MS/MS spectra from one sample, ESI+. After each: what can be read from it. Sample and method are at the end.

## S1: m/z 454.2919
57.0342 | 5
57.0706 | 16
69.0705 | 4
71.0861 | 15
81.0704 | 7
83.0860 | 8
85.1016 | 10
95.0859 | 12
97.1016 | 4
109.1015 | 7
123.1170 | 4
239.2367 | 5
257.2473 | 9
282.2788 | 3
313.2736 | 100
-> Fragments are those of a lysophosphatidylethanolamine. Mass fits LPE 16:0, C21H44NO7P, as [M+H]+. tR 16.0 min.
Annotated peaks: 57.0342 C3H5O+; 57.0706 C4H9+; 71.0861 C5H11+; 81.0704 C6H9+; 83.0860 C6H11+; 85.1016 C6H13+; 95.0859 C7H11+; 97.1016 C7H13+; 109.1015 C8H13+; 123.1170 C9H15+

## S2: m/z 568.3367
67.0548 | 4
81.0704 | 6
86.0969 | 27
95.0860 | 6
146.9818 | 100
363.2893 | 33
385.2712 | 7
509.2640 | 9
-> Lipid LPC 20:3 (C28H52NO7P, [M+Na]+); chains and positions are not fixed. tR 16.2 min.
Annotated peaks: 67.0548 C5H7+; 81.0704 C6H9+; 86.0969 C5H12N+; 95.0860 C7H11+; 146.9818 C2H5NaO4P+; 363.2893 C21H40NaO3+; 509.2640 C25H43NaO7P+ (loss of C3H9N)

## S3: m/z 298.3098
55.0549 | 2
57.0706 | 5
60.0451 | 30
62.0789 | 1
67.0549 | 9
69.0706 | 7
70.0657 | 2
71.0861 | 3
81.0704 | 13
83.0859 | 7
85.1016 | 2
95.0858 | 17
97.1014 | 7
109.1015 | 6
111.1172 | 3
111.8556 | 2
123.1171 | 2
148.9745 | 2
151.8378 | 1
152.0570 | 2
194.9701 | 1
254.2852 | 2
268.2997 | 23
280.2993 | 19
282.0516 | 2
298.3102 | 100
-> Ion formula C19H40NO+; adduct and structure open. tR 16.0 min.
Annotated peaks: 55.0549 C4H7+; 57.0706 C4H9+; 60.0451 C2H6NO+; 67.0549 C5H7+; 69.0706 C5H9+; 70.0657 C4H8N+; 71.0861 C5H11+; 81.0704 C6H9+; 83.0859 C6H11+; 85.1016 C6H13+; 95.0858 C7H11+; 97.1014 C7H13+; 109.1015 C8H13+; 111.1172 C8H15+; 123.1171 C9H15+; 254.2852 C17H36N+ (loss of C2H4O); 298.3102 precursor

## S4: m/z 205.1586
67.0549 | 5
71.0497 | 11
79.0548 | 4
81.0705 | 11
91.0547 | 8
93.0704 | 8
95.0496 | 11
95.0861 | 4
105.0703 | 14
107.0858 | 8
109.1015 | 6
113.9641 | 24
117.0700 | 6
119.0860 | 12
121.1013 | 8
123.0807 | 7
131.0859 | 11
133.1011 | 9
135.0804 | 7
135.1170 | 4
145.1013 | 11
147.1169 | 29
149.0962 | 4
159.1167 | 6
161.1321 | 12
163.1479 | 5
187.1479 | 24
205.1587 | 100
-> Ion formula C14H21O+; adduct and structure open. tR 15.9 min.
Annotated peaks: 67.0549 C5H7+; 71.0497 C4H7O+; 79.0548 C6H7+; 81.0705 C6H9+; 91.0547 C7H7+; 93.0704 C7H9+; 95.0496 C6H7O+; 95.0861 C7H11+; 105.0703 C8H9+; 107.0858 C8H11+ (loss of C6H10O); 109.1015 C8H13+ (loss of C6H8O); 117.0700 C9H9+ (loss of C5H12O); 119.0860 C9H11+ (loss of C5H10O); 121.1013 C9H13+ (loss of C5H8O); 123.0807 C8H11O+ (loss of C6H10); 131.0859 C10H11+ (loss of C4H10O); 133.1011 C10H13+ (loss of C4H8O); 135.0804 C9H11O+ (loss of C5H10); 135.1170 C10H15+ (loss of C4H6O); 145.1013 C11H13+ (loss of C3H8O); 147.1169 C11H15+ (loss of C3H6O); 149.0962 C10H13O+ (loss of C4H8); 159.1167 C12H15+ (loss of C2H6O); 161.1321 C12H17+ (loss of C2H4O); 163.1479 C12H19+ (loss of C2H2O); 187.1479 C14H19+ (loss of H2O); 205.1587 precursor

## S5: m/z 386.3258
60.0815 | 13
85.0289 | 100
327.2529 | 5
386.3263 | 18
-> acylcarnitine; CAR 15:0; C22H43NO4; [M+H]+. The spectrum gives chain length, not branching or attachment site. tR 15.8 min.
Annotated peaks: 60.0815 C3H10N+; 85.0289 C4H5O2+; 386.3263 precursor

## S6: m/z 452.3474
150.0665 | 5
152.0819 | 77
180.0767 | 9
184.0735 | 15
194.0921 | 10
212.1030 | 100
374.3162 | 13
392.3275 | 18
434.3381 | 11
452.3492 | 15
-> Ion C25H46N3O4+; neutral C25H45N3O4, RDBE 5; structure open. tR 16.1 min.
Annotated peaks: 150.0665 C7H8N3O+; 152.0819 C7H10N3O+; 180.0767 C8H10N3O2+; 184.0735 C9H12O4+•; 194.0921 C9H12N3O2+; 212.1030 C9H14N3O3+; 392.3275 C23H42N3O2+ (loss of C2H4O2); 434.3381 C25H44N3O3+ (loss of H2O); 452.3492 precursor

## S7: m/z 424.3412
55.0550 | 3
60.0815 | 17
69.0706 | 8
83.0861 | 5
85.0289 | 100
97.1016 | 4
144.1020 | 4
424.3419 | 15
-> Ion formula C25H46NO4+; adduct and structure open. tR 16.1 min.
Annotated peaks: 60.0815 C3H10N+; 69.0706 C5H9+; 83.0861 C6H11+; 85.0289 C4H5O2+; 97.1016 C7H13+; 424.3419 precursor

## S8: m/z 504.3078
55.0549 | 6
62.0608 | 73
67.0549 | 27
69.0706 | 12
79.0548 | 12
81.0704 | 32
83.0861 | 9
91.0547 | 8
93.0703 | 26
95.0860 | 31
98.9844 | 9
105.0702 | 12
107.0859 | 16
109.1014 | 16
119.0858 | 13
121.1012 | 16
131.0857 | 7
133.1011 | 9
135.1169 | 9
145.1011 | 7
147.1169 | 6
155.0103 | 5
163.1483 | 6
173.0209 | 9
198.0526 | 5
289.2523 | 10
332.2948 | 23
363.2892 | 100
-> Lipid: LPE 20:3 (C25H46NO7P, [M+H]+). tR 16.3 min.
Annotated peaks: 55.0549 C4H7+; 62.0608 C2H8NO+; 67.0549 C5H7+; 69.0706 C5H9+; 79.0548 C6H7+; 81.0704 C6H9+; 83.0861 C6H11+; 91.0547 C7H7+; 93.0703 C7H9+; 95.0860 C7H11+; 98.9844 H4O4P+; 105.0702 C8H9+; 107.0859 C8H11+; 109.1014 C8H13+; 119.0858 C9H11+; 121.1012 C9H13+; 131.0857 C10H11+; 133.1011 C10H13+; 135.1169 C10H15+; 145.1011 C11H13+; 147.1169 C11H15+; 155.0103 C3H8O5P+; 163.1483 C12H19+; 173.0209 C3H10O6P+; 198.0526 C5H13NO5P+; 332.2948 C22H38NO+

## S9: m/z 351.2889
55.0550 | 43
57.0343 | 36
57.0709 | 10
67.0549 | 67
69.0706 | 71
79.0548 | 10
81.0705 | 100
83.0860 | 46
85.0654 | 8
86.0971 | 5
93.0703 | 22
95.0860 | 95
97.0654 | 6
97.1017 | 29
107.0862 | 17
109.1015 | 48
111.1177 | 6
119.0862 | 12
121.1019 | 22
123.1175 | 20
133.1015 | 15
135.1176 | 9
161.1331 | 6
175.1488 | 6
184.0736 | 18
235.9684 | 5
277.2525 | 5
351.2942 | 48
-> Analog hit: MG 18:1 | [M+H-H2O]+ | delta +12.0000 | +C. That gives C22H39O3+. The link is tentative. tR 16.2 min.
Annotated peaks: 55.0550 C4H7+; 57.0343 C3H5O+; 57.0709 C4H9+; 67.0549 C5H7+; 69.0706 C5H9+; 79.0548 C6H7+; 81.0705 C6H9+; 83.0860 C6H11+; 85.0654 C5H9O+; 93.0703 C7H9+; 95.0860 C7H11+; 97.0654 C6H9O+; 97.1017 C7H13+; 107.0862 C8H11+; 109.1015 C8H13+; 111.1177 C8H15+; 119.0862 C9H11+; 121.1019 C9H13+; 123.1175 C9H15+; 133.1015 C10H13+; 135.1176 C10H15+; 161.1331 C12H17+; 175.1488 C13H19+; 351.2942 precursor

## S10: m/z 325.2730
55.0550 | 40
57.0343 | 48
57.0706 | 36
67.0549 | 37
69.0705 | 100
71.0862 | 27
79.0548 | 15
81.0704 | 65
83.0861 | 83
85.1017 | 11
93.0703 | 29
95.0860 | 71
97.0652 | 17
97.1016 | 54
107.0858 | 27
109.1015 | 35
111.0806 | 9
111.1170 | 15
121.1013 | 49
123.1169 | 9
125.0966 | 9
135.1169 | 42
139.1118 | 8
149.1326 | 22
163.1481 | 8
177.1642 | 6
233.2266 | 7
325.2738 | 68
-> Ion formula C20H37O3+; adduct and structure open. tR 15.8 min.
Annotated peaks: 55.0550 C4H7+; 57.0343 C3H5O+; 57.0706 C4H9+; 67.0549 C5H7+; 69.0705 C5H9+; 71.0862 C5H11+; 79.0548 C6H7+; 81.0704 C6H9+; 83.0861 C6H11+; 85.1017 C6H13+; 93.0703 C7H9+; 95.0860 C7H11+; 97.0652 C6H9O+; 97.1016 C7H13+; 107.0858 C8H11+; 109.1015 C8H13+; 111.0806 C7H11O+; 111.1170 C8H15+; 121.1013 C9H13+; 123.1169 C9H15+; 125.0966 C8H13O+; 135.1169 C10H15+; 139.1118 C9H15O+; 149.1326 C11H17+; 163.1481 C12H19+; 177.1642 C13H21+; 233.2266 C17H29+ (loss of C3H8O3); 325.2738 precursor

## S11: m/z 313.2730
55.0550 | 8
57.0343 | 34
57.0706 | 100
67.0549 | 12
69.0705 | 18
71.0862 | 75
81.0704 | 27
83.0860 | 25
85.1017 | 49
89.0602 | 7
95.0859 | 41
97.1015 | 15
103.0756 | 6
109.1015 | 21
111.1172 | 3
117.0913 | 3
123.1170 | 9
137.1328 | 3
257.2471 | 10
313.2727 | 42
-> Ion formula C19H37O3+; adduct and structure open. May be an in-source fragment. tR 16.0 min.
Annotated peaks: 55.0550 C4H7+; 57.0343 C3H5O+; 57.0706 C4H9+; 67.0549 C5H7+; 69.0705 C5H9+; 71.0862 C5H11+; 81.0704 C6H9+; 83.0860 C6H11+; 85.1017 C6H13+; 95.0859 C7H11+; 97.1015 C7H13+; 103.0756 C5H11O2+; 109.1015 C8H13+; 123.1170 C9H15+; 313.2727 precursor

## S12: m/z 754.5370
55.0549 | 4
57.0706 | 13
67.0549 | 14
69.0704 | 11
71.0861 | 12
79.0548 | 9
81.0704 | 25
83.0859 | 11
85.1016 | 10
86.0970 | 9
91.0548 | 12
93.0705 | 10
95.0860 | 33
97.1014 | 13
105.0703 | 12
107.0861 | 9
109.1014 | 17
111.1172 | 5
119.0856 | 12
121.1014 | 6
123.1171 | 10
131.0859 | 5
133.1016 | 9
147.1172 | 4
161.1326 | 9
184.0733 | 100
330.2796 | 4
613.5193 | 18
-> Ion formula C42H77NO8P+; adduct and structure open. tR 16.2 min.
Annotated peaks: 55.0549 C4H7+; 57.0706 C4H9+; 67.0549 C5H7+; 69.0704 C5H9+; 71.0861 C5H11+; 79.0548 C6H7+; 81.0704 C6H9+; 83.0859 C6H11+; 85.1016 C6H13+; 86.0970 C5H12N+; 91.0548 C7H7+; 93.0705 C7H9+; 95.0860 C7H11+; 97.1014 C7H13+; 105.0703 C8H9+; 107.0861 C8H11+; 109.1014 C8H13+; 111.1172 C8H15+; 119.0856 C9H11+; 121.1014 C9H13+; 123.1171 C9H15+; 131.0859 C10H11+; 133.1016 C10H13+; 147.1172 C11H15+; 161.1326 C12H17+; 184.0733 C5H15NO4P+; 330.2796 C22H36NO+; 613.5193 C40H69O4+

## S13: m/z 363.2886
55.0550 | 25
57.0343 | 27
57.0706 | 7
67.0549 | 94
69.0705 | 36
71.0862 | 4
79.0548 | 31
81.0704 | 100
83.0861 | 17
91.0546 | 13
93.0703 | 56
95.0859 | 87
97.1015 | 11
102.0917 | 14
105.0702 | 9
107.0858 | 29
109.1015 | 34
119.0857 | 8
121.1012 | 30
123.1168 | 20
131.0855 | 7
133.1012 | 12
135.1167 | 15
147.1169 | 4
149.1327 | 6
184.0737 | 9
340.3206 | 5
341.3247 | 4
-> Ion formula C23H39O3+; adduct and structure open. tR 16.0 min.
Annotated peaks: 55.0550 C4H7+; 57.0343 C3H5O+; 57.0706 C4H9+; 67.0549 C5H7+; 69.0705 C5H9+; 79.0548 C6H7+; 81.0704 C6H9+; 83.0861 C6H11+; 91.0546 C7H7+; 93.0703 C7H9+; 95.0859 C7H11+; 97.1015 C7H13+; 105.0702 C8H9+; 107.0858 C8H11+; 109.1015 C8H13+; 119.0857 C9H11+; 121.1012 C9H13+; 123.1168 C9H15+; 131.0855 C10H11+; 133.1012 C10H13+; 135.1167 C10H15+; 149.1327 C11H17+

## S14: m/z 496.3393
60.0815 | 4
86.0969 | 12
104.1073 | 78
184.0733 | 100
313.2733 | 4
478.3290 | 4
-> Level 3: LPC 16:0 | C24H50NO7P | [M+H]+. The spectrum gives chain length, not branching or attachment site. tR 16.3 min.
Annotated peaks: 86.0969 C5H12N+; 104.1073 C5H14NO+; 184.0733 C5H15NO4P+

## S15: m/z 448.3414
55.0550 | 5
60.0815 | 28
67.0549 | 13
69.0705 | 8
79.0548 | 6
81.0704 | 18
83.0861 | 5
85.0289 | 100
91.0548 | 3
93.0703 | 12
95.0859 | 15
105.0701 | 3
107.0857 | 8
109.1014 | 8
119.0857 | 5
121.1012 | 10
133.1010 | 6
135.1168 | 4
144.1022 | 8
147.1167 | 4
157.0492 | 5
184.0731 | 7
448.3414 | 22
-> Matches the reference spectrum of CAR 20:4: C27H45NO4, ion [M+H]+. tR 16.1 min.
Annotated peaks: 55.0550 C4H7+; 60.0815 C3H10N+; 67.0549 C5H7+; 69.0705 C5H9+; 79.0548 C6H7+; 81.0704 C6H9+; 83.0861 C6H11+; 85.0289 C4H5O2+; 91.0548 C7H7+; 93.0703 C7H9+; 95.0859 C7H11+; 105.0701 C8H9+; 107.0857 C8H11+; 109.1014 C8H13+; 119.0857 C9H11+; 121.1012 C9H13+; 133.1010 C10H13+; 135.1168 C10H15+; 144.1022 C7H14NO2+; 147.1167 C11H15+; 157.0492 C7H9O4+; 448.3414 precursor

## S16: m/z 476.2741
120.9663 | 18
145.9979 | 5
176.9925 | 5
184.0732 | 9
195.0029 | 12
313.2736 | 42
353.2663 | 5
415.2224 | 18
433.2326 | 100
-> [M+Na]+ of LPE 16:0, C21H44NO7P; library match, given at the level the spectrum supports. Branching and the place of the chain on the backbone are not determined. tR 16.4 min.
Annotated peaks: 145.9979 C2H6NNaO3P+; 176.9925 C3H7NaO5P+; 195.0029 C3H9NaO6P+; 353.2663 C19H38NaO4+; 415.2224 C19H37NaO6P+ (loss of C2H7NO); 433.2326 C19H39NaO7P+ (loss of C2H5N)

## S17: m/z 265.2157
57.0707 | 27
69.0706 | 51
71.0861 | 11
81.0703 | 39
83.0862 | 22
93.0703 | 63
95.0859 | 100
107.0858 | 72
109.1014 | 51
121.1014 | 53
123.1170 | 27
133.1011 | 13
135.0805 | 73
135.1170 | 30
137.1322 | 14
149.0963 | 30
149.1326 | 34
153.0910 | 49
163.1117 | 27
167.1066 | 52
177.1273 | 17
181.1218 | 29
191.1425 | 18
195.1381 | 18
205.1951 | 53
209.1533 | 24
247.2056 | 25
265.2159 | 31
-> Ion formula C17H29O2+; adduct and structure open. Likely class: Fatty Acyls. tR 16.2 min.
Annotated peaks: 57.0707 C4H9+; 69.0706 C5H9+; 71.0861 C5H11+; 81.0703 C6H9+; 83.0862 C6H11+; 93.0703 C7H9+; 95.0859 C7H11+; 107.0858 C8H11+; 109.1014 C8H13+; 121.1014 C9H13+; 123.1170 C9H15+; 133.1011 C10H13+; 135.0805 C9H11O+; 135.1170 C10H15+; 137.1322 C10H17+; 149.0963 C10H13O+; 149.1326 C11H17+; 153.0910 C9H13O2+; 163.1117 C11H15O+; 167.1066 C10H15O2+ (loss of C7H14); 177.1273 C12H17O+ (loss of C5H12O); 195.1381 C12H19O2+ (loss of C5H10); 205.1951 C15H25+ (loss of C2H4O2); 247.2056 C17H27O+ (loss of H2O); 265.2159 precursor

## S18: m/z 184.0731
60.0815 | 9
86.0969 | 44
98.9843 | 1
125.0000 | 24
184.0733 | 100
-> Ion formula C5H15NO4P+; adduct and structure open. May be an in-source fragment. tR 16.3 min.
Annotated peaks: 60.0815 C3H10N+; 86.0969 C5H12N+ (loss of H3PO4); 125.0000 C2H6O4P+ (loss of C3H9N); 184.0733 precursor

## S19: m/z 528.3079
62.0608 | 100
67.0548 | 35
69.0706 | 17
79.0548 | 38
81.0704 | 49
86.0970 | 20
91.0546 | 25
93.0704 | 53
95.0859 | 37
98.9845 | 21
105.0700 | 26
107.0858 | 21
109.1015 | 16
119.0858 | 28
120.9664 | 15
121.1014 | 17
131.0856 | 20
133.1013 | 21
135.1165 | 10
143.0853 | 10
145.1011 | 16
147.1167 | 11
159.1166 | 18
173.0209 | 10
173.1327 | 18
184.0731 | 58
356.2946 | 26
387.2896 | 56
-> Ion formula C27H47NO7P+; adduct and structure open. Likely class: Glycerophospholipids. tR 16.1 min.
Annotated peaks: 62.0608 C2H8NO+; 67.0548 C5H7+; 69.0706 C5H9+; 79.0548 C6H7+; 81.0704 C6H9+; 86.0970 C5H12N+; 91.0546 C7H7+; 93.0704 C7H9+; 95.0859 C7H11+; 98.9845 H4O4P+; 105.0700 C8H9+; 107.0858 C8H11+; 109.1015 C8H13+; 119.0858 C9H11+; 121.1014 C9H13+; 131.0856 C10H11+; 133.1013 C10H13+; 135.1165 C10H15+; 143.0853 C11H11+; 145.1011 C11H13+; 147.1167 C11H15+; 159.1166 C12H15+; 173.0209 C3H10O6P+; 173.1327 C13H17+; 184.0731 C5H15NO4P+; 387.2896 C25H39O3+

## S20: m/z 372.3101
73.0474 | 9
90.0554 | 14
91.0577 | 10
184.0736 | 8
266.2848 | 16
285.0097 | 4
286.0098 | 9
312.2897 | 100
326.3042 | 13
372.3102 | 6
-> Ion formula C21H42NO4+; adduct and structure open. tR 16.1 min.
Annotated peaks: 90.0554 C3H8NO2+; 266.2848 C18H36N+; 312.2897 C19H38NO2+ (loss of C2H4O2); 372.3102 precursor

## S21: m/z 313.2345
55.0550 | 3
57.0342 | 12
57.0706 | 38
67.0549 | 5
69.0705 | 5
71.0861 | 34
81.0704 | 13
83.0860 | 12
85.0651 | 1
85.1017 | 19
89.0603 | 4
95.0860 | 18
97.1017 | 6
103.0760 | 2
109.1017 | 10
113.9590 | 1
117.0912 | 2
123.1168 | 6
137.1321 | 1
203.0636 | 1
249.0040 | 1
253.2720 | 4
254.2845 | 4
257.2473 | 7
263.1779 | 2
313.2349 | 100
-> Ion C16H34NaO4+, likely [M+Na]+ of C16H34O4; structure open. This ion alone may not settle the call. tR 16.0 min.
Annotated peaks: 55.0550 C4H7+; 57.0342 C3H5O+; 57.0706 C4H9+; 67.0549 C5H7+; 69.0705 C5H9+; 71.0861 C5H11+; 81.0704 C6H9+; 83.0860 C6H11+; 85.1017 C6H13+; 95.0860 C7H11+; 97.1017 C7H13+; 103.0760 C5H11O2+; 109.1017 C8H13+; 117.0912 C6H13O2+; 123.1168 C9H15+; 313.2349 precursor

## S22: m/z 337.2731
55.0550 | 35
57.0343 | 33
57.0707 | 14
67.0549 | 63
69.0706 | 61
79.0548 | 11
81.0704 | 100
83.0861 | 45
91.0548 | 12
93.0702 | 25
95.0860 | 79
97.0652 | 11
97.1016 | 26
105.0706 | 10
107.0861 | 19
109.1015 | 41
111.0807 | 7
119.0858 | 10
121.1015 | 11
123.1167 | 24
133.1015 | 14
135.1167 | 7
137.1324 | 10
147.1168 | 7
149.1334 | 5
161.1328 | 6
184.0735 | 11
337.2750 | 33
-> Lipid MG 18:2 (C21H38O4, [M+H-H2O]+); chains and positions are not fixed. tR 16.2 min.
Annotated peaks: 55.0550 C4H7+; 57.0343 C3H5O+; 57.0707 C4H9+; 67.0549 C5H7+; 69.0706 C5H9+; 79.0548 C6H7+; 81.0704 C6H9+; 83.0861 C6H11+; 91.0548 C7H7+; 93.0702 C7H9+; 95.0860 C7H11+; 97.0652 C6H9O+; 97.1016 C7H13+; 105.0706 C8H9+; 107.0861 C8H11+; 109.1015 C8H13+; 111.0807 C7H11O+; 119.0858 C9H11+; 121.1015 C9H13+; 123.1167 C9H15+; 133.1015 C10H13+; 135.1167 C10H15+; 137.1324 C10H17+; 147.1168 C11H15+; 149.1334 C11H17+; 161.1328 C12H17+; 337.2750 precursor

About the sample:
Organism or sample type: Caenorhabditis elegans
Mass spectrometer: Q Exactive HF
Material: worm body (endo-metabolome)
Genotype: wild type (N2)
Method: MS2 acquisition: top5
Title: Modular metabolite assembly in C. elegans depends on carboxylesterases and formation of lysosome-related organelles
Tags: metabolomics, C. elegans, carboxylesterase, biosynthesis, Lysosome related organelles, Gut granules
